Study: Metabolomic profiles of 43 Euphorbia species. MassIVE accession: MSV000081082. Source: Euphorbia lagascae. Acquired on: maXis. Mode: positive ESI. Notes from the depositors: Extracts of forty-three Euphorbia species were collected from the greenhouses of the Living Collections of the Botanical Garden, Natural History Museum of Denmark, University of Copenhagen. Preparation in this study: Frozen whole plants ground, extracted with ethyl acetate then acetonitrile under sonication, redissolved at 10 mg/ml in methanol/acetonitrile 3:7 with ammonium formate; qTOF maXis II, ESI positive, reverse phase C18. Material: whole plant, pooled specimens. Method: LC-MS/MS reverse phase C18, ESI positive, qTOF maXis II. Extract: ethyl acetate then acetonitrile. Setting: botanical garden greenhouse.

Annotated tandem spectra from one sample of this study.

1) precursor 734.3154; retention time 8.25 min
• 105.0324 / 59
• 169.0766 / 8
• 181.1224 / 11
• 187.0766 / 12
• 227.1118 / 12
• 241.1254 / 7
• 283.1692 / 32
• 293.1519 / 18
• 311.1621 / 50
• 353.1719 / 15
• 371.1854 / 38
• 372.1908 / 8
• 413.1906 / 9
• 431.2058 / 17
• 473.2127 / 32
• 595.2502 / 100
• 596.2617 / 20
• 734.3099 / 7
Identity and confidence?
The ion is C40H48NO12+.
Assigned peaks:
- 105.0324 C7H5O+
- 227.1118 C8H19O7+
- 241.1254 C9H21O7+
- 293.1519 C20H21O2+
- 311.1621 C20H23O3+
- 353.1719 C22H25O4+
- 371.1854 C25H25NO2+•
- 413.1906 C24H29O6+
- 431.2058 C27H29NO4+•
- 473.2127 C26H33O8+
- 595.2502 C33H39O10+
- 596.2617 C36H38NO7+
- 734.3099 C40H48NO12+ precursor

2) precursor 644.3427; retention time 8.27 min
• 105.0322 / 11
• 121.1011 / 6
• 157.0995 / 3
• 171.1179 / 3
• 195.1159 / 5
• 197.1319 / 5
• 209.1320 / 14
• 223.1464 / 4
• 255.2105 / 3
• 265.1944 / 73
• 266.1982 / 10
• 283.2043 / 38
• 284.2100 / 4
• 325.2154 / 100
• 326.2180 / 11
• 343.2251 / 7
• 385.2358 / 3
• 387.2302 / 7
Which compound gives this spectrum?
C35H50NO10+; most likely C35H46O10 as [M+NH4]+. No structure assigned.
Assigned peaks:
- 105.0322 C7H5O+
- 195.1159 C15H15+
- 197.1319 C15H17+
- 209.1320 C16H17+
- 223.1464 C17H19+
- 265.1944 C20H25+
- 283.2043 C20H27O+
- 325.2154 C22H29O2+
- 343.2251 C22H31O3+
- 387.2302 C27H31O2+

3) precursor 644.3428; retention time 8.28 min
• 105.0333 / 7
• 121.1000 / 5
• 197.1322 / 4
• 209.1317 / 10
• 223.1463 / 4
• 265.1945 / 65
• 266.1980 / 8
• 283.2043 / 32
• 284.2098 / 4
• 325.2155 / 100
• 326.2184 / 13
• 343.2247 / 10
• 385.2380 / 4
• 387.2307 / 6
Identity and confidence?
C35H50NO10+; most likely C35H46O10 as [M+NH4]+. No structure assigned.
Assigned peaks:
- 105.0333 C7H5O+
- 209.1317 C16H17+
- 223.1463 C17H19+
- 265.1945 C20H25+
- 283.2043 C20H27O+
- 325.2155 C22H29O2+
- 343.2247 C22H31O3+
- 387.2307 C27H31O2+

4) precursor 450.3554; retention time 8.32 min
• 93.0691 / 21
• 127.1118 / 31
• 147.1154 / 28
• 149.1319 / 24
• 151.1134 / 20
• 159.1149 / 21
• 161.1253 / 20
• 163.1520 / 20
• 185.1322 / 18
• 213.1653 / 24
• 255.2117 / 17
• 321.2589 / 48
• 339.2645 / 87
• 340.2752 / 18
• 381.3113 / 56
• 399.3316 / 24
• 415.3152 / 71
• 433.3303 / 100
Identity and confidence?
The ion is C27H48NO4+.
Assigned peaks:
- 93.0691 C7H9+
- 159.1149 C12H15+
- 339.2645 C24H35O+
- 340.2752 C24H36O+•
- 415.3152 C27H43O3+ (H2O + NH3 lost)
- 433.3303 C27H45O4+ (NH3 lost)

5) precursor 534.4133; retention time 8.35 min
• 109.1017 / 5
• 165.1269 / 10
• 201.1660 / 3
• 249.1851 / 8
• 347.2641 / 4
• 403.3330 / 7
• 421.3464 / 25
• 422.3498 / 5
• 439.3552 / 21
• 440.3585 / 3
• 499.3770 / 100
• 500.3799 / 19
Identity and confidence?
C32H56NO5+; most likely C32H52O5 as [M+NH4]+. No structure assigned.
Assigned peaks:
- 165.1269 C11H17O+
- 403.3330 C30H43+
- 439.3552 C30H47O2+ (C2H9NO3 lost)
- 499.3770 C32H51O4+ (H2O + NH3 lost)

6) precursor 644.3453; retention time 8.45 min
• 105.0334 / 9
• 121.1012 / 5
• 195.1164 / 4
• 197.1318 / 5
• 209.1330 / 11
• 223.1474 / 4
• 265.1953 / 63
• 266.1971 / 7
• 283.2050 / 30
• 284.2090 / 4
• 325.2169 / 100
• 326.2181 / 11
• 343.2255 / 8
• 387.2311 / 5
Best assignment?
Unassigned.

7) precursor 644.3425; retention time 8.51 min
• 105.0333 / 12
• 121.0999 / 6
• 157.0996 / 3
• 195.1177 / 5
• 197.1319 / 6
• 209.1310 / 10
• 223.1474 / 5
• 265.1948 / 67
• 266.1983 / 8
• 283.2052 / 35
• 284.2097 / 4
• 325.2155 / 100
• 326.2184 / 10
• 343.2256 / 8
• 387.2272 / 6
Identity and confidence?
C35H50NO10+; most likely C35H46O10 as [M+NH4]+. No structure assigned.
Assigned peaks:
- 105.0333 C7H5O+
- 197.1319 C15H17+
- 209.1310 C16H17+
- 223.1474 C17H19+
- 325.2155 C22H29O2+
- 343.2256 C22H31O3+
- 387.2272 C27H31O2+

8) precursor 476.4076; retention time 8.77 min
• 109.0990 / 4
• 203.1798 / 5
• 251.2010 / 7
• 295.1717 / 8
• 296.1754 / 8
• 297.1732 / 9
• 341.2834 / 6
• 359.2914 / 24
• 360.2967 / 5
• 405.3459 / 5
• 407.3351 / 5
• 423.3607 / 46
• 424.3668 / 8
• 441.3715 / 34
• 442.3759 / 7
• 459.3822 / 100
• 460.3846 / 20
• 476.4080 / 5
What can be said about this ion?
C30H54NO3+; most likely C30H50O3 as [M+NH4]+. No structure assigned.
Assigned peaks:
- 359.2914 C24H39O2+
- 423.3607 C30H47O+ (2 H2O + NH3 lost)
- 441.3715 C30H49O2+ (H2O + NH3 lost)
- 459.3822 C30H51O3+ (NH3 lost)
- 476.4080 C30H54NO3+ precursor
